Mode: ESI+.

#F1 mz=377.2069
[234.149]=100 C14H20NO2+ (*C(C)NC(CCc1ccccc1)C(=O)OCC),[160.112]=42 C11H14N+,[117.070]=28 C9H9+,
[303.171]=26 C17H23N2O3+ (*C(CCc1ccccc1)NC(C)C(=O)N1CCCC1C(=O)O),[130.086]=23 C6H12NO2+,[235.151]=22,
[134.097]=17 C9H12N+,[91.056]=14,[161.115]=7,
[377.203]=6 C20H29N2O5+ (precursor),[102.054]=6,[375.218]=5,
[205.097]=5,[126.088]=5,[145.052]=5,
[169.086]=5,[118.074]=5,[343.170]=5
Result: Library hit: Enalapril; C20H28N2O5; [M+H]+; CCOC(=O)C(CCc1ccccc1)NC(C)C(=O)N1CCCC1C(=O)O. Class: Organic acids and derivatives / Carboxylic acids and derivatives. Retention time: 253 s.

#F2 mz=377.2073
[234.150]=100 C14H20NO2+ (*C(C)NC(CCc1ccccc1)C(=O)OCC),[160.112]=52 C11H14N+,[303.170]=22 C17H23N2O3+ (*C(CCc1ccccc1)NC(C)C(=O)N1CCCC1C(=O)O),
[117.071]=22 C9H9+,[130.087]=20 C6H12NO2+,[235.151]=15,
[134.097]=12 C9H12N+,[161.114]=8,[206.118]=6 C12H16NO2+ (*NC(CCc1ccccc1)C(=O)OCC),
[91.055]=5 C7H7+ benzyl/tropylium,[123.082]=4,[304.172]=4,
[139.007]=3,[83.086]=2,[203.109]=2,
[168.106]=2,[236.043]=2,[375.233]=2
Result: [M+H]+, C20H28N2O5, C(CCc1ccccc1)(NC(C)C(=O)N1CCCC1C(=O)O)C(=O)OCC, Enalapril [level 2] A positional isomer or stereoisomer could give the same spectrum. Belongs to Organic acids and derivatives > Carboxylic acids and derivatives. Retention time: 255 s.

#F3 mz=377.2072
[234.149]=100 C14H20NO2+ (*C(C)NC(CCc1ccccc1)C(=O)OCC),[160.112]=52 C11H14N+,[130.086]=30 C6H12NO2+,
[117.070]=27 C9H9+,[303.170]=22 C17H23N2O3+ (*C(CCc1ccccc1)NC(C)C(=O)N1CCCC1C(=O)O),[134.098]=13,
[235.152]=12,[91.055]=7 C7H7+ benzyl/tropylium,[161.115]=6,
[206.118]=4 C12H16NO2+ (*NC(CCc1ccccc1)C(=O)OCC),[377.203]=4,[304.176]=3,
[102.055]=3 C4H8NO2+,[118.072]=3,[126.091]=3,
[236.155]=3
Result: [M+H]+, C20H28N2O5, C1(C(=O)O)CCCN1C(=O)C(C)NC(CCc1ccccc1)C(=O)OCC, Enalapril [level 2]. Belongs to Carboxylic acids and derivatives. Retention time: 258 s.

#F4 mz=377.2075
[234.149]=100 C14H20NO2+ (*C(C)NC(CCc1ccccc1)C(=O)OCC),[160.112]=55 C11H14N+,[117.070]=32 C9H9+,
[130.086]=31 C6H12NO2+,[303.171]=23 C17H23N2O3+ (*C(CCc1ccccc1)NC(C)C(=O)N1CCCC1C(=O)O),[134.097]=19 C9H12N+,
[235.153]=11,[91.055]=7 C7H7+ benzyl/tropylium,[161.116]=5,
[118.073]=4,[102.056]=4 C4H8NO2+,[377.207]=3 C20H29N2O5+ (precursor),
[206.118]=3 C12H16NO2+ (*NC(CCc1ccccc1)C(=O)OCC),[116.071]=2 C5H10NO2+ (*N1CCCC1C(=O)O),[207.033]=2,
[191.056]=2,[232.131]=2
Result: Neutral formula C20H28N2O5 ([M+H]+); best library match Enalapril, SMILES CCOC(=O)C(CCc1ccccc1)NC(C)C(=O)N1CCCC1C(=O)O. Belongs to Carboxylic acids and derivatives. Retention time: 259 s.

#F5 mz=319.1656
[148.076]=100 C9H10NO+,[166.087]=63 C9H12NO2+,[194.082]=55 C10H12NO3+,
[176.069]=15,[149.080]=14,[134.061]=12 C8H8NO+,
[258.113]=12 C15H16NO3+ loss of C2H7NO,[229.135]=9,[196.096]=8 C10H14NO3+,
[135.069]=8,[190.086]=7 C11H12NO2+,[216.102]=7 C13H14NO2+,
[230.118]=7 C14H16NO2+ loss of C3H7NO2,[132.080]=6 C9H10N+,[136.076]=6 C8H10NO+,
[259.141]=6,[138.092]=6 C8H12NO+,[107.072]=5
Result: Likely formula C17H22N2O4 ([M+H]+, ion C17H23N2O4+). Retention time: 260 s.

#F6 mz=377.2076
[234.149]=100 C14H20NO2+ (*C(C)NC(CCc1ccccc1)C(=O)OCC),[160.112]=55 C11H14N+,[117.070]=29 C9H9+,
[130.087]=28 C6H12NO2+,[303.170]=20 C17H23N2O3+ (*C(CCc1ccccc1)NC(C)C(=O)N1CCCC1C(=O)O),[134.096]=16 C9H12N+,
[235.152]=14,[91.054]=7 C7H7+ benzyl/tropylium,[161.115]=5,
[118.073]=3,[102.056]=3 C4H8NO2+,[304.174]=3,
[377.206]=3 C20H29N2O5+ (precursor),[206.119]=3 C12H16NO2+ (*NC(CCc1ccccc1)C(=O)OCC),[232.132]=2
Result: C20H28N2O5, seen as [M+H]+. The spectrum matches Enalapril, CCOC(=O)C(CCc1ccccc1)NC(C)C(=O)N1CCCC1C(=O)O (MSI level 2). Compound class: Organic acids and derivatives / Carboxylic acids and derivatives. Retention time: 264 s.

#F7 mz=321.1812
[150.092]=100 C9H12NO+,[108.081]=76 C7H10N+,[168.102]=73 C9H14NO2+,
[136.076]=67 C8H10NO+,[178.087]=39 C10H12NO2+,[126.092]=30 C7H12NO+,
[196.097]=21 C10H14NO3+,[83.086]=16 C6H11+,[233.164]=9 C14H21N2O+ loss of C3H4O3,
[151.095]=9,[275.176]=7 C16H23N2O2+ loss of CH2O2,[261.160]=7 C15H21N2O2+ loss of C2H4O2,
[109.085]=7,[137.079]=6,[169.105]=5,
[179.090]=5,[134.097]=5 C9H12N+,[122.097]=3
Result: Likely formula C17H24N2O4 ([M+H]+, ion C17H25N2O4+). Retention time: 268 s.

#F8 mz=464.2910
[464.291]=100 C28H38N3O3+ (precursor),[272.165]=20 C17H22NO2+,[257.165]=7 C16H21N2O+,
[462.276]=7,[286.192]=4 C17H24N3O+,[273.169]=4,
[191.112]=2,[274.190]=2,[258.168]=1,
[133.076]=1 C8H9N2+,[145.103]=1,[96.081]=1 C6H10N+,
[246.149]=1 C15H20NO2+,[287.194]=1,[185.107]=1 C12H13N2+,
[217.134]=1 C13H17N2O+
Result: Tentative: Bilastine (C28H37N3O3, [M+H]+), CCOCCn1c(C2CCN(CCc3ccc(C(C)(C)C(=O)O)cc3)CC2)nc2ccccc21, or a close isomer. (Benzimidazoles). Retention time: 268 s.

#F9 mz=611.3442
[468.250]=100 C26H34N3O5+,[593.333]=61 C33H45N4O6+ loss of H2O,[344.173]=45 C19H24N2O4+•,
[469.253]=33,[594.337]=24,[343.166]=18 C19H23N2O4+,
[301.155]=14 C17H21N2O3+,[345.177]=8,[329.150]=6 C18H21N2O4+,
[470.256]=6,[611.343]=6 C33H47N4O7+ (precursor),[595.340]=5,
[180.103]=3,[302.159]=3,[289.155]=3,
[194.081]=3,[486.260]=3
Result: Likely formula C33H46N4O7 ([M+H]+, ion C33H47N4O7+). Likely class: Tetrapyrroles and derivatives. Retention time: 271 s.
Candidates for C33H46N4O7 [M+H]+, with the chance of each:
  0.06 CCC1C(C=C2NC(Cc3[nH]c(CC4NC(=O)C(C(C)O)=C4C)c(C)c3CCC(=O)O)=C(CCC(=O)O)C2C)NC(=O)C1C
  0.06 CC=C1C(O)NC(Cc2[nH]c(C=c3[nH]c(=C(O)C4NC(=O)C(C)C4CC)c(C)c3CCC(=O)O)c(CCC(=O)O)c2C)C1C
  0.88 other

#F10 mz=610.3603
[468.248]=100 C26H34N3O5+,[593.333]=91 C33H45N4O6+ loss of NH3,[344.173]=43 C17H22N5O3+,
[594.336]=42,[469.251]=29,[301.155]=14 C17H21N2O3+,
[123.041]=11,[343.165]=10 C19H23N2O4+,[470.257]=10,
[329.150]=9 C18H21N2O4+,[471.249]=9 C26H35N2O6+,[345.170]=8,
[464.217]=7 C26H30N3O5+,[181.086]=7,[255.126]=7,
[339.142]=6,[123.081]=6,[467.242]=6 C28H35O6+
Result: Composition C33H48N5O6+; not identified further. This ion alone may not settle the call. Retention time: 276 s.

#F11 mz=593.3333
[344.173]=100 C19H24N2O4+•,[470.265]=62 C26H36N3O5+,[343.166]=50 C19H23N2O4+,
[345.179]=41,[593.333]=40 C33H45N4O6+ (precursor),[469.255]=21,
[468.250]=20 C26H34N3O5+,[471.268]=14,[346.183]=6
Result: Likely formula C33H44N4O6 ([M+H]+, ion C33H45N4O6+). Likely class: Tetrapyrroles and derivatives. Retention time: 279 s.
Candidates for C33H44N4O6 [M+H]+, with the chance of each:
  0.49 Urobilinogen, CCC1=C(C)C(Cc2[nH]c(Cc3[nH]c(CC4NC(=O)C(C)=C4CC)c(C)c3CCC(=O)O)c(CCC(=O)O)c2C)NC1=O
  0.03 CCC1=C(C)C(Cc2[nH]c(Cc3[nH]c(CC4NC(=O)C(CC)=C4C)c(C)c3CCC(=O)O)c(CCC(=O)O)c2C)NC1=O
  0.03 CCC=C(C)C(Cc1[nH]c(C=C2N=C(CC3NC(=O)C(C)=C3CC)C(C)=C2CCC(=O)O)c(CCC(=O)O)c1C)NC=O
  0.45 other

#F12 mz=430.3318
[430.333]=100 C27H44NO3+ (precursor),[128.071]=28 C6H10NO2+,[123.042]=11,
[168.102]=10 C9H14NO2+,[273.219]=9,[414.336]=9,
[123.081]=9,[180.101]=8 C10H14NO2+,[179.070]=8 C10H11O3+,
[100.076]=7 C5H10NO+,[139.076]=6 C8H11O2+,[161.131]=6,
[197.079]=6,[209.080]=5,[126.089]=5,
[156.101]=5,[412.320]=5 C27H42NO2+ loss of H2O,[215.187]=5
Result: Composition C27H44NO3+; not identified further. Retention time: 287 s.

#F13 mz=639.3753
[468.250]=100 C26H34N3O5+,[593.333]=75 C33H45N4O6+ loss of C2H6O,[344.173]=41 C19H24N2O4+•,
[469.253]=32,[594.337]=30,[343.166]=15 C19H23N2O4+,
[301.155]=13 C17H21N2O3+,[345.177]=9,[329.150]=7 C18H21N2O4+,
[595.339]=6,[470.257]=6,[289.155]=3,
[302.158]=3
Result: Likely formula C35H50N4O7 ([M+H]+, ion C35H51N4O7+). Likely class: Tetrapyrroles and derivatives. Retention time: 290 s.

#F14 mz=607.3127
[317.150]=100 C17H21N2O4+,[180.103]=68 C10H14NO2+,[303.171]=47 C17H23N2O3+,
[315.134]=28 C17H19N2O4+,[301.154]=20 C17H21N2O3+,[318.154]=19,
[319.162]=11 C12H23N4O6+,[123.042]=11,[468.249]=10 C26H34N3O5+,
[593.330]=9,[255.123]=8,[181.105]=8,
[304.173]=8,[302.158]=7,[137.056]=7,
[482.231]=7,[211.093]=7 C6H15N2O6+,[255.148]=6
Result: Likely formula C33H42N4O7 ([M+H]+, ion C33H43N4O7+). Likely class: Tetrapyrroles and derivatives. Retention time: 292 s.
Candidates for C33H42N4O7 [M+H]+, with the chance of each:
  0.08 C=CC1=C(C)C(Cc2[nH]c(Cc3[nH]c(C=C4NC(=O)C(C)C4CC)c(C)c3CCC(=O)O)c(CC(O)C(=O)O)c2C)NC1=O
  0.04 C=CC1=C(C)C(Cc2[nH]c(Cc3[nH]c(C=C4NC(=O)C(C)C4CCO)c(C)c3CCC(=O)O)c(CCC(=O)O)c2C)NC1=O
  0.04 C=CC1=C(C)C(Cc2[nH]c(Cc3[nH]c(C=C4NC(=O)C(C)C4C(C)O)c(C)c3CCC(=O)O)c(CCC(=O)O)c2C)NC1=O
  0.03 CC=C1C(=O)NC(Cc2[nH]c(Cc3[nH]c(C=C4NC(=O)C(C)C4CC)c(C)c3CCC(=O)O)c(CCC(=O)O)c2C)C1=CO
  0.81 other

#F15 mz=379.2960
[344.259]=100 C22H34NO2+ loss of H2O + NH3,[361.285]=79 C22H37N2O2+ loss of H2O,[147.081]=44 C10H11O+,
[245.190]=37 C17H25O+,[163.076]=36 C10H11O2+,[175.076]=35 C11H11O2+,
[273.185]=31,[175.112]=25 C12H15O+,[151.075]=23 C9H11O2+,
[345.262]=22,[255.174]=21,[161.096]=20 C11H13O+,
[135.081]=20 C9H11O+,[129.069]=19 C10H9+,[362.286]=18,
[203.107]=17 C13H15O2+,[227.180]=16,[185.096]=16 C13H13O+
Result: Ion formula probably C22H39N2O3+. Retention time: 323 s.

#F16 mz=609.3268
[484.245]=100 C26H34N3O6+,[317.151]=36 C17H21N2O4+,[485.247]=30,
[331.165]=19 C18H23N2O4+,[301.154]=16 C17H21N2O3+,[486.262]=16 C26H36N3O6+,
[343.165]=14 C19H23N2O4+,[123.041]=12,[181.085]=12,
[609.331]=11 C33H45N4O7+ (precursor),[468.245]=10,[361.177]=10 C19H25N2O5+,
[123.082]=7,[137.059]=7,[271.115]=7,
[180.102]=6 C10H14NO2+,[466.232]=6,[318.152]=6
Result: Likely formula C33H44N4O7 ([M+H]+, ion C33H45N4O7+). Likely class: Tetrapyrroles and derivatives. Retention time: 327 s.

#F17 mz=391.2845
[309.258]=100 C23H33+ loss of CH6O4,[145.102]=63 C11H13+,[355.263]=50 C24H35O2+ loss of 2 H2O,
[199.148]=28 C15H19+,[215.179]=24 C16H23+,[149.133]=22 C11H17+,
[337.253]=21 C24H33O+ loss of 3 H2O,[213.164]=21 C16H21+,[310.262]=20,
[201.164]=20 C15H21+,[147.117]=17 C11H15+,[227.180]=15 C17H23+,
[159.117]=13 C12H15+,[133.102]=13 C10H13+,[161.133]=12 C12H17+,
[185.132]=11 C14H17+,[107.086]=11 C8H11+,[356.267]=10
Result: [M+H]+, C24H38O4, CC(CCC(=O)O)C1CCC2C3CCC4CC(O)CCC4(C)C3CC(=O)C12C, 12-Ketolithocholic acid [level 2]. Compound class: Steroids and steroid derivatives. Retention time: 369 s.

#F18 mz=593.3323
[301.155]=100 C17H21N2O3+,[180.103]=28 C10H14NO2+,[302.159]=21,
[123.043]=5,[123.081]=5,[181.084]=4,
[139.077]=4,[305.186]=3,[466.234]=3,
[181.103]=3,[303.160]=3,[295.153]=3,
[137.058]=3,[197.080]=3,[293.169]=3,
[255.124]=2,[323.149]=2,[593.333]=2 C33H45N4O6+ (precursor)
Result: Likely formula C33H44N4O6 ([M+H]+, ion C33H45N4O6+). Likely class: Tetrapyrroles and derivatives. Retention time: 433 s.
Candidates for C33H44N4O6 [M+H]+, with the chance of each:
  0.45 Urobilinogen, CCC1=C(C)C(Cc2[nH]c(Cc3[nH]c(CC4NC(=O)C(C)=C4CC)c(C)c3CCC(=O)O)c(CCC(=O)O)c2C)NC1=O
  0.55 other

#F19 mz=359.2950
[135.117]=100 C10H15+,[149.133]=72 C11H17+,[121.102]=57 C9H13+,
[95.086]=53 C7H11+,[109.101]=48 C8H13+,[107.086]=42 C8H11+,
[163.149]=39 C12H19+,[359.295]=30 C24H39O2+ (precursor),[133.102]=28 C10H13+,
[147.117]=24 C11H15+,[93.070]=23 C7H9+,[123.117]=21 C9H15+,
[81.071]=20 C6H9+,[189.164]=17 C14H21+,[195.139]=17 C12H19O2+,
[177.128]=17 C12H17O+,[119.085]=14 C9H11+,[161.133]=14 C12H17+
Result: Composition C24H39O2+; not identified further. Likely class: Steroids and steroid derivatives. Retention time: 442 s.

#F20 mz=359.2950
[135.118]=100 C10H15+,[149.133]=69 C11H17+,[121.101]=61 C9H13+,
[107.086]=54 C8H11+,[95.086]=52 C7H11+,[109.102]=51 C8H13+,
[163.148]=44 C12H19+,[359.296]=36 C24H39O2+ (precursor),[81.071]=28 C6H9+,
[93.070]=28 C7H9+,[133.102]=27 C10H13+,[147.117]=25 C11H15+,
[161.133]=20 C12H17+,[177.165]=20 C13H21+,[195.139]=20 C12H19O2+,
[123.117]=19 C9H15+,[177.127]=18 C12H17O+,[189.164]=17 C14H21+
Result: Composition C24H39O2+; not identified further. Likely class: Steroids and steroid derivatives. Retention time: 444 s.

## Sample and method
Source given for the study: Homo sapiens
Acquired on: maXis
Sample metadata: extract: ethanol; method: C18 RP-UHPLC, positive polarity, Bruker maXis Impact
Project: CIAO C18-LC-MS/MS Positive Polarity
MassIVE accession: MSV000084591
